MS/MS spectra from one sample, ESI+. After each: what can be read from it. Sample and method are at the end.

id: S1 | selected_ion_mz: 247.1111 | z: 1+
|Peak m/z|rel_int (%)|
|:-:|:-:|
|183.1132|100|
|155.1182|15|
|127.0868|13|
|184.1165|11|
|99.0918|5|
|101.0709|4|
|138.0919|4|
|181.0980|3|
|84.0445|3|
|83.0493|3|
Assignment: Likely formula C10H18N2O3S ([M+H]+, ion C10H19N2O3S+). Class: Carboxylic acids and derivatives. Estimated probability 0.99. tR 4.4 min.
Fragment ions: m/z 99.0918 C5H11N2+ | m/z 127.0868 C6H11N2O+ | m/z 155.1182 C8H15N2O+ | m/z 183.1132 C9H15N2O2+

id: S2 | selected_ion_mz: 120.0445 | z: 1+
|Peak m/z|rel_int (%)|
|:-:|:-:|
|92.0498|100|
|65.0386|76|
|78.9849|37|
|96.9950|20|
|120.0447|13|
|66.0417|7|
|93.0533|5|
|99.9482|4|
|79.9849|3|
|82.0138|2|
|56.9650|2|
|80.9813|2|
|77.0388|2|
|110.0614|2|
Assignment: Ion formula C7H6NO+; adduct and structure open. Estimated probability 0.90. tR 4.5 min.
Fragment ions: m/z 65.0386 C5H5+ | m/z 92.0498 C6H6N+ | m/z 120.0447 precursor

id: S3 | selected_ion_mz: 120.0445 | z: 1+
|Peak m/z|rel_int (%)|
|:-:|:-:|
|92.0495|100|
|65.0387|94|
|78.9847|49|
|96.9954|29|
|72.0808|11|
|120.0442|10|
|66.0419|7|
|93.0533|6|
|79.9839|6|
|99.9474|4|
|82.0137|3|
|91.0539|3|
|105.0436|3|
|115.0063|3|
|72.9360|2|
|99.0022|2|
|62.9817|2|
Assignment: Ion formula C7H6NO+; adduct and structure open. Estimated probability 0.90. tR 4.6 min.
Fragment ions: m/z 65.0387 C5H5+ | m/z 92.0495 C6H6N+ | m/z 120.0442 precursor

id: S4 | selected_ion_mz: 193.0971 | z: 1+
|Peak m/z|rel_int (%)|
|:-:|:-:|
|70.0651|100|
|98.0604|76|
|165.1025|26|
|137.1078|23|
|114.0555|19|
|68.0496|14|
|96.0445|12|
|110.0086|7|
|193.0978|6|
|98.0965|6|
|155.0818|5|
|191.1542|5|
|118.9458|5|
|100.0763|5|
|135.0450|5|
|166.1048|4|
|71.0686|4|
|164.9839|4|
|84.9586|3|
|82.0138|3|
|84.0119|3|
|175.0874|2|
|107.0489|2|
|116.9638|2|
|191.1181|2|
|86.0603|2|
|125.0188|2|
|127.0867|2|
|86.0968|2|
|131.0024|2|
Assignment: Ion formula C10H13N2O2+; adduct and structure open. Estimated probability 0.99. tR 4.7 min.
Structure candidates, most likely first: Cyclic-Pro-hyp, O=C1C2CC(O)CN2C(=O)C2CCCN12 as [M+H-H2O]+, p=0.11 | O=C1C2CCCN2C(=O)C2C=CCN12 as [M+H]+ (in silico), p=0.10 | not listed, p=0.79
Fragment ions: m/z 68.0496 C4H6N+ | m/z 70.0651 C4H8N+ | m/z 96.0445 C5H6NO+ | m/z 98.0604 C5H8NO+ | m/z 100.0763 C5H10NO+ | m/z 114.0555 C5H8NO2+ | m/z 135.0450 C8H7O2+ | m/z 137.1078 C8H13N2+ | m/z 155.0818 C7H11N2O2+ | m/z 165.1025 C9H13N2O+ | m/z 193.0978 precursor

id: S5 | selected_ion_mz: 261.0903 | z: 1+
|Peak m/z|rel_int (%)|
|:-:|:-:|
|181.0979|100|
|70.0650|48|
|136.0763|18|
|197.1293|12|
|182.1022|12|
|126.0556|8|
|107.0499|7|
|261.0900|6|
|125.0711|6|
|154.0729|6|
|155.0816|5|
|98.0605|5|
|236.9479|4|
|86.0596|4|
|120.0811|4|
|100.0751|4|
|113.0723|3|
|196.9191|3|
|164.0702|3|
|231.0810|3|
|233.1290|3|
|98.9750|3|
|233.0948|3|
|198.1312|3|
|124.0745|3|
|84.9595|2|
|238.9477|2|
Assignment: Likely formula C10H16N2O4S ([M+H]+, ion C10H17N2O4S+). Class: Carboxylic acids and derivatives. Estimated probability 0.96. tR 4.7 min.
Structure candidates for C10H16N2O4S [M+H]+, most likely first: CS(=O)(=O)CCC1NC(=O)C2CCCN2C1=O (in silico), p=0.19 | not listed, p=0.81
Fragment ions: m/z 70.0650 C4H8N+ | m/z 86.0596 C4H8NO+ | m/z 98.0605 C5H8NO+ | m/z 107.0499 C7H7O+ | m/z 120.0811 C8H10N+ | m/z 125.0711 C6H9N2O+ | m/z 126.0556 C6H8NO2+ | m/z 136.0763 C8H10NO+ | m/z 155.0816 C7H11N2O2+ | m/z 181.0979 C9H13N2O2+ | m/z 197.1293 C10H17N2O2+ | m/z 261.0900 precursor

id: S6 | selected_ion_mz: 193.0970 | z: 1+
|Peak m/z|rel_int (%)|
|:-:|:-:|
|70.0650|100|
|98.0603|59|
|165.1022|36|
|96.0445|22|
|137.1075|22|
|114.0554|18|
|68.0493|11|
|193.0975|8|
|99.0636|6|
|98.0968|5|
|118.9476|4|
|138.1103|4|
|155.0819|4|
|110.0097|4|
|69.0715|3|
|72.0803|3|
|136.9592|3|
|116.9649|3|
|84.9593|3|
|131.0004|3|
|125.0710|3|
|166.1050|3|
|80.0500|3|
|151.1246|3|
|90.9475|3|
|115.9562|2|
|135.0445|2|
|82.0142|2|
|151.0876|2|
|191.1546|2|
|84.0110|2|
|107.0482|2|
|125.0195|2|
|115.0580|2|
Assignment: Ion formula C10H13N2O2+; adduct and structure open. Estimated probability 0.99. tR 4.8 min.
Structure candidates, most likely first: Cyclic-Pro-hyp, O=C1C2CC(O)CN2C(=O)C2CCCN12 as [M+H-H2O]+, p=0.11 | O=C1C2CCCN2C(=O)C2C=CCN12 as [M+H]+ (in silico), p=0.10 | not listed, p=0.79
Fragment ions: m/z 68.0493 C4H6N+ | m/z 70.0650 C4H8N+ | m/z 96.0445 C5H6NO+ | m/z 98.0603 C5H8NO+ | m/z 114.0554 C5H8NO2+ | m/z 137.1075 C8H13N2+ | m/z 155.0819 C7H11N2O2+ | m/z 165.1022 C9H13N2O+ | m/z 193.0975 precursor

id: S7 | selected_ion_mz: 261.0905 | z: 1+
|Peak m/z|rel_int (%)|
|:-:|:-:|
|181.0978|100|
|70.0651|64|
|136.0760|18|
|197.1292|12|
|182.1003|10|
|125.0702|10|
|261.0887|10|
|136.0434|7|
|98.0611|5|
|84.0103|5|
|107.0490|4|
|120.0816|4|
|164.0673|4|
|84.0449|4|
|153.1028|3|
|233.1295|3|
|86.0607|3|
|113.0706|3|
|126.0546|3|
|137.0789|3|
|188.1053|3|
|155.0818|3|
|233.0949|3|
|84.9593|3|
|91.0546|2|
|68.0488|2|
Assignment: Likely formula C10H16N2O4S ([M+H]+, ion C10H17N2O4S+). Class: Carboxylic acids and derivatives. Estimated probability 0.96. tR 4.8 min.
Structure candidates for C10H16N2O4S [M+H]+, most likely first: CS(=O)(=O)CCC1NC(=O)C2CCCN2C1=O (in silico), p=0.19 | not listed, p=0.81
Fragment ions: m/z 70.0651 C4H8N+ | m/z 98.0611 C5H8NO+ | m/z 107.0490 C7H7O+ | m/z 120.0816 C8H10N+ | m/z 136.0434 C4H10NO2S+ | m/z 136.0760 C8H10NO+ | m/z 181.0978 C9H13N2O2+ | m/z 197.1292 C10H17N2O2+ | m/z 261.0887 precursor

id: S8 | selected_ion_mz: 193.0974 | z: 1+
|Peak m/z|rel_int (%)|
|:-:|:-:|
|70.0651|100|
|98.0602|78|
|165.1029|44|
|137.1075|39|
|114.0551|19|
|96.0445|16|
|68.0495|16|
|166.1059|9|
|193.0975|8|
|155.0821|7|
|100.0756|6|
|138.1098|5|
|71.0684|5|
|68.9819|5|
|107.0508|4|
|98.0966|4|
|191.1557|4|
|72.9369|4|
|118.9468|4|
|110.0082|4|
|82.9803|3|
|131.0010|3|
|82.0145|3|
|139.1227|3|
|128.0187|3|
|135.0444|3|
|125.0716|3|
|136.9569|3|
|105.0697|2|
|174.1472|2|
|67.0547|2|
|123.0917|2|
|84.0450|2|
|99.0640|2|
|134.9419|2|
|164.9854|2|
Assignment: Ion formula C10H13N2O2+; adduct and structure open. Estimated probability 0.99. tR 4.8 min.
Structure candidates, most likely first: Cyclic-Pro-hyp, O=C1C2CC(O)CN2C(=O)C2CCCN12 as [M+H-H2O]+, p=0.11 | O=C1C2CCCN2C(=O)C2C=CCN12 as [M+H]+ (in silico), p=0.10 | not listed, p=0.79
Fragment ions: m/z 68.0495 C4H6N+ | m/z 70.0651 C4H8N+ | m/z 96.0445 C5H6NO+ | m/z 98.0602 C5H8NO+ | m/z 100.0756 C5H10NO+ | m/z 114.0551 C5H8NO2+ | m/z 137.1075 C8H13N2+ | m/z 155.0821 C7H11N2O2+ | m/z 165.1029 C9H13N2O+ | m/z 193.0975 precursor

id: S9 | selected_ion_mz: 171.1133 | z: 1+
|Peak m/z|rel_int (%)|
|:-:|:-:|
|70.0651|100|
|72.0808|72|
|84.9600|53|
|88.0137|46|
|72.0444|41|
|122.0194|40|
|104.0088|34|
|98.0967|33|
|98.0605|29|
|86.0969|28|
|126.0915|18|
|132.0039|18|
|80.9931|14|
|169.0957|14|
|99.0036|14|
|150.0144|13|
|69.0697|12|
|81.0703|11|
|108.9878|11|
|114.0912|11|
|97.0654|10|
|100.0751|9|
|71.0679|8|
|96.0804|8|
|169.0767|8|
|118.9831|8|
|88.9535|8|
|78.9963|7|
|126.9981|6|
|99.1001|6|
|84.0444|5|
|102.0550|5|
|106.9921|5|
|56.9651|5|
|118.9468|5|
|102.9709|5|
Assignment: Likely formula C8H14N2O2 ([M+H]+, ion C8H15N2O2+). Class: Carboxylic acids and derivatives. Estimated probability 0.96. tR 4.8 min.
Fragment ions: m/z 69.0697 C5H9+ | m/z 70.0651 C4H8N+ | m/z 72.0444 C3H6NO+ | m/z 72.0808 C4H10N+ | m/z 81.0703 C6H9+ | m/z 84.0444 C4H6NO+ | m/z 86.0969 C5H12N+ | m/z 96.0804 C6H10N+ | m/z 97.0654 C6H9O+ | m/z 98.0605 C5H8NO+ | m/z 98.0967 C6H12N+ | m/z 100.0751 C5H10NO+ | m/z 102.0550 C4H8NO2+ | m/z 114.0912 C6H12NO+ | m/z 126.0915 C7H12NO+

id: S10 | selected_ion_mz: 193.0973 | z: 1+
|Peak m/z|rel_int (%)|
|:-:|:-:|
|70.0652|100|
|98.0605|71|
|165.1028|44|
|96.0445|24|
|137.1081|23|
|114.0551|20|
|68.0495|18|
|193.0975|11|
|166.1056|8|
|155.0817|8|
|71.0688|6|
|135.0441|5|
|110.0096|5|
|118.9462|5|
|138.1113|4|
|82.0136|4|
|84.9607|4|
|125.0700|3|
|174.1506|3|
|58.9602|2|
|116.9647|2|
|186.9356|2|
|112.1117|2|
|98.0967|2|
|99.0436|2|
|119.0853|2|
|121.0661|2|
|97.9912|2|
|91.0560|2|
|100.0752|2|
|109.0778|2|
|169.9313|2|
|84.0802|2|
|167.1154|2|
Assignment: Ion formula C10H13N2O2+; adduct and structure open. Estimated probability 0.99. tR 4.8 min.
Structure candidates, most likely first: Cyclic-Pro-hyp, O=C1C2CC(O)CN2C(=O)C2CCCN12 as [M+H-H2O]+, p=0.11 | O=C1C2CCCN2C(=O)C2C=CCN12 as [M+H]+ (in silico), p=0.10 | not listed, p=0.79
Fragment ions: m/z 68.0495 C4H6N+ | m/z 70.0652 C4H8N+ | m/z 96.0445 C5H6NO+ | m/z 98.0605 C5H8NO+ | m/z 114.0551 C5H8NO2+ | m/z 135.0441 C8H7O2+ | m/z 137.1081 C8H13N2+ | m/z 155.0817 C7H11N2O2+ | m/z 165.1028 C9H13N2O+ | m/z 193.0975 precursor

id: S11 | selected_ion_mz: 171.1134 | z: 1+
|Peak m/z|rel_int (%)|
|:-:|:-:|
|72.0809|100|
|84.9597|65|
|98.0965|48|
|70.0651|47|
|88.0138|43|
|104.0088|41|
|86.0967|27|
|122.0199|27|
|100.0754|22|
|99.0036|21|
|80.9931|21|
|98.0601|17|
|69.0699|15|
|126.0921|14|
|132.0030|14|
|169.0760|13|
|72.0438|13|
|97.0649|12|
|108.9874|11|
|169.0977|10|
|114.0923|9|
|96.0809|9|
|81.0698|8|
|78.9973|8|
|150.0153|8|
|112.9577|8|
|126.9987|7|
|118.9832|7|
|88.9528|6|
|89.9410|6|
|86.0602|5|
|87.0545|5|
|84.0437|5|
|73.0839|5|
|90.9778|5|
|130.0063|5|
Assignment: Likely formula C8H14N2O2 ([M+H]+, ion C8H15N2O2+). Class: Carboxylic acids and derivatives. Estimated probability 0.96. tR 4.8 min.
Fragment ions: m/z 69.0699 C5H9+ | m/z 70.0651 C4H8N+ | m/z 72.0438 C3H6NO+ | m/z 72.0809 C4H10N+ | m/z 81.0698 C6H9+ | m/z 84.0437 C4H6NO+ | m/z 86.0602 C4H8NO+ | m/z 86.0967 C5H12N+ | m/z 87.0545 C3H7N2O+ | m/z 96.0809 C6H10N+ | m/z 97.0649 C6H9O+ | m/z 98.0601 C5H8NO+ | m/z 98.0965 C6H12N+ | m/z 100.0754 C5H10NO+ | m/z 114.0923 C6H12NO+ | m/z 126.0921 C7H12NO+

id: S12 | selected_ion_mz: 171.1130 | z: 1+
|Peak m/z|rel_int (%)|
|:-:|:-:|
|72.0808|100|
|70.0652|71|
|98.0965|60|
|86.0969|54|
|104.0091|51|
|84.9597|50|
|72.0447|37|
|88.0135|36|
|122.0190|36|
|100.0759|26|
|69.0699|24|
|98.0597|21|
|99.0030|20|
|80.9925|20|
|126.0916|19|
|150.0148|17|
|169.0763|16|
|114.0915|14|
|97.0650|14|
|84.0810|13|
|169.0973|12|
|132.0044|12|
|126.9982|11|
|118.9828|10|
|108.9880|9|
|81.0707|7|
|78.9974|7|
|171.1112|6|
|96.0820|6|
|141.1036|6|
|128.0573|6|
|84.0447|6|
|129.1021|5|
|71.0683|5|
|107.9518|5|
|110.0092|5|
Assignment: Likely formula C8H14N2O2 ([M+H]+, ion C8H15N2O2+). Class: Carboxylic acids and derivatives. Estimated probability 0.97. tR 4.8 min.
Fragment ions: m/z 69.0699 C5H9+ | m/z 70.0652 C4H8N+ | m/z 72.0447 C3H6NO+ | m/z 72.0808 C4H10N+ | m/z 81.0707 C6H9+ | m/z 84.0447 C4H6NO+ | m/z 84.0810 C5H10N+ | m/z 86.0969 C5H12N+ | m/z 97.0650 C6H9O+ | m/z 98.0597 C5H8NO+ | m/z 98.0965 C6H12N+ | m/z 100.0759 C5H10NO+ | m/z 114.0915 C6H12NO+ | m/z 126.0916 C7H12NO+ | m/z 129.1021 C6H13N2O+ | m/z 171.1112 precursor

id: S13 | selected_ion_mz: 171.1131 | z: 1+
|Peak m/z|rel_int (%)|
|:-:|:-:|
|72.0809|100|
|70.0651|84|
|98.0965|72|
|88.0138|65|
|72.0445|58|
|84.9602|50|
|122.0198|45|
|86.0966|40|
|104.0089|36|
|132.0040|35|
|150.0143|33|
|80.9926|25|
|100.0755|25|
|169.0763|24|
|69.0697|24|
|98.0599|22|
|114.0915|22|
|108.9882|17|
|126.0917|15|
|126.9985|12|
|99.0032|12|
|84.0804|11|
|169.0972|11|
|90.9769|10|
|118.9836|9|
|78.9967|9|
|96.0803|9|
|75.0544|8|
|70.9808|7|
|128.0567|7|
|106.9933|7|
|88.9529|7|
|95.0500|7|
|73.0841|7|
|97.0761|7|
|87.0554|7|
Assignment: Likely formula C8H14N2O2 ([M+H]+, ion C8H15N2O2+). Class: Carboxylic acids and derivatives. Estimated probability 0.97. tR 4.9 min.
Fragment ions: m/z 69.0697 C5H9+ | m/z 70.0651 C4H8N+ | m/z 72.0445 C3H6NO+ | m/z 72.0809 C4H10N+ | m/z 84.0804 C5H10N+ | m/z 86.0966 C5H12N+ | m/z 87.0554 C3H7N2O+ | m/z 95.0500 C6H7O+ | m/z 96.0803 C6H10N+ | m/z 97.0761 C5H9N2+ | m/z 98.0599 C5H8NO+ | m/z 98.0965 C6H12N+ | m/z 100.0755 C5H10NO+ | m/z 114.0915 C6H12NO+ | m/z 126.0917 C7H12NO+

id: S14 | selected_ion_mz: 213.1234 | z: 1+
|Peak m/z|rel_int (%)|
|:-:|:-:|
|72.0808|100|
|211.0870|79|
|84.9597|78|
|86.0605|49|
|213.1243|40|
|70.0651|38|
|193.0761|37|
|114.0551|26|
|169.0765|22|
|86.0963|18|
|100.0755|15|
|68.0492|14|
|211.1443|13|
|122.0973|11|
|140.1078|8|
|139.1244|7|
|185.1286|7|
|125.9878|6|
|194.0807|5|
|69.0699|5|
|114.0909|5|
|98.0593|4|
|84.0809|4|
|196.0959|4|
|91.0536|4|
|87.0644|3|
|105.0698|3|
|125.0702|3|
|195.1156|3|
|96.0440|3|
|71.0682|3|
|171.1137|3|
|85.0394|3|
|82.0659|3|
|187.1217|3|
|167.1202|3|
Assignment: Likely formula C10H16N2O3 ([M+H]+, ion C10H17N2O3+). Class: Carboxylic acids and derivatives. Estimated probability 1.00. tR 4.9 min.
Structure candidates for C10H16N2O3 [M+H]+, most likely first: CC(C)C1NC(=O)C2C(O)CCN2C1=O, p=0.08 | CC(C)C1NC(=O)C2CC(O)CN2C1=O, p=0.05 | CC(C)C1N=C(O)C2CCC(O)N2C1=O (in silico), p=0.03 | not listed, p=0.84
Fragment ions: m/z 68.0492 C4H6N+ | m/z 69.0699 C5H9+ | m/z 70.0651 C4H8N+ | m/z 72.0808 C4H10N+ | m/z 84.0809 C5H10N+ | m/z 86.0605 C4H8NO+ | m/z 86.0963 C5H12N+ | m/z 98.0593 C5H8NO+ | m/z 100.0755 C5H10NO+ | m/z 114.0551 C5H8NO2+ | m/z 114.0909 C6H12NO+ | m/z 122.0973 C8H12N+ | m/z 140.1078 C8H14NO+ | m/z 185.1286 C9H17N2O2+ | m/z 213.1243 precursor

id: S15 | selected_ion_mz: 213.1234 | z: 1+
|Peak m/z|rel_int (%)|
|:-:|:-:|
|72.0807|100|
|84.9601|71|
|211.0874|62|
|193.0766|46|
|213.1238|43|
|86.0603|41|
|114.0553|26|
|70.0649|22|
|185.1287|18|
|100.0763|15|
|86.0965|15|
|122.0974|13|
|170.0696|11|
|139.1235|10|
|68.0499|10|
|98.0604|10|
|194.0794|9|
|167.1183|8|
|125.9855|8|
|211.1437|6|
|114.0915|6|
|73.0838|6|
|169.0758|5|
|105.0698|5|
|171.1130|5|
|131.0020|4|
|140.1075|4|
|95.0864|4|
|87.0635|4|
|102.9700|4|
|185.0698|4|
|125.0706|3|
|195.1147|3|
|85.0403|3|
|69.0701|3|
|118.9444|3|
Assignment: Likely formula C10H16N2O3 ([M+H]+, ion C10H17N2O3+). Class: Carboxylic acids and derivatives. Estimated probability 1.00. tR 5.0 min.
Structure candidates for C10H16N2O3 [M+H]+, most likely first: CC(C)C1NC(=O)C2C(O)CCN2C1=O, p=0.08 | CC(C)C1NC(=O)C2CC(O)CN2C1=O, p=0.05 | CC(C)C1N=C(O)C2CCC(O)N2C1=O (in silico), p=0.03 | not listed, p=0.84
Fragment ions: m/z 68.0499 C4H6N+ | m/z 70.0649 C4H8N+ | m/z 72.0807 C4H10N+ | m/z 86.0603 C4H8NO+ | m/z 86.0965 C5H12N+ | m/z 98.0604 C5H8NO+ | m/z 100.0763 C5H10NO+ | m/z 105.0698 C8H9+ | m/z 114.0553 C5H8NO2+ | m/z 114.0915 C6H12NO+ | m/z 122.0974 C8H12N+ | m/z 139.1235 C8H15N2+ | m/z 140.1075 C8H14NO+ | m/z 167.1183 C9H15N2O+ | m/z 170.0696 C7H10N2O3+• | m/z 171.1130 C8H15N2O2+ | m/z 185.1287 C9H17N2O2+ | m/z 213.1238 precursor

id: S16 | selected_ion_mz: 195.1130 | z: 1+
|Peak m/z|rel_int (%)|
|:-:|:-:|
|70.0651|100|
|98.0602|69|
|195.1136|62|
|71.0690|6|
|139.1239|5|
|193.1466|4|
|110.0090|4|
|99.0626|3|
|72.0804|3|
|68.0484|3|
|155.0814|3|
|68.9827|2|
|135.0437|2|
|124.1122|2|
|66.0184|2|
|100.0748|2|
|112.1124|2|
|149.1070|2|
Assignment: Ion formula C10H15N2O2+; adduct and structure open. Estimated probability 1.00. tR 5.0 min.
Fragment ions: m/z 70.0651 C4H8N+ | m/z 98.0602 C5H8NO+ | m/z 139.1239 C8H15N2+ | m/z 195.1136 precursor

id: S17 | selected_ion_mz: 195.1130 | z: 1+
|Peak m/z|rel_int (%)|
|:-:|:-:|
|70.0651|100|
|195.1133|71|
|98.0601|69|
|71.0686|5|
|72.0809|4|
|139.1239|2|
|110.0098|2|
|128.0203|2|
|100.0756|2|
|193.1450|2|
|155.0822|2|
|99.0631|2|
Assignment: Ion formula C10H15N2O2+; adduct and structure open. Estimated probability 1.00. tR 5.0 min.
Fragment ions: m/z 70.0651 C4H8N+ | m/z 72.0809 C4H10N+ | m/z 98.0601 C5H8NO+ | m/z 195.1133 precursor

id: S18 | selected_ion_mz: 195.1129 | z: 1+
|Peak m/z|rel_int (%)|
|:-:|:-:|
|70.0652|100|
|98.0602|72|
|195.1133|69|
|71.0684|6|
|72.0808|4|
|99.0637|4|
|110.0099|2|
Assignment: Ion formula C10H15N2O2+; adduct and structure open. Estimated probability 1.00. tR 5.0 min.
Fragment ions: m/z 70.0652 C4H8N+ | m/z 72.0808 C4H10N+ | m/z 98.0602 C5H8NO+ | m/z 195.1133 precursor

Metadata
Organism: Pseudomonas aurantiaca
Acquired on: maXis
Preparation in this study: Cultures grown in DMBgly, KsB, MM9 or R4 media; extracts analysed by LC-MS/MS on a maXis qTOF.
Sample metadata: medium: KsB; strain: PB-St2
Dataset: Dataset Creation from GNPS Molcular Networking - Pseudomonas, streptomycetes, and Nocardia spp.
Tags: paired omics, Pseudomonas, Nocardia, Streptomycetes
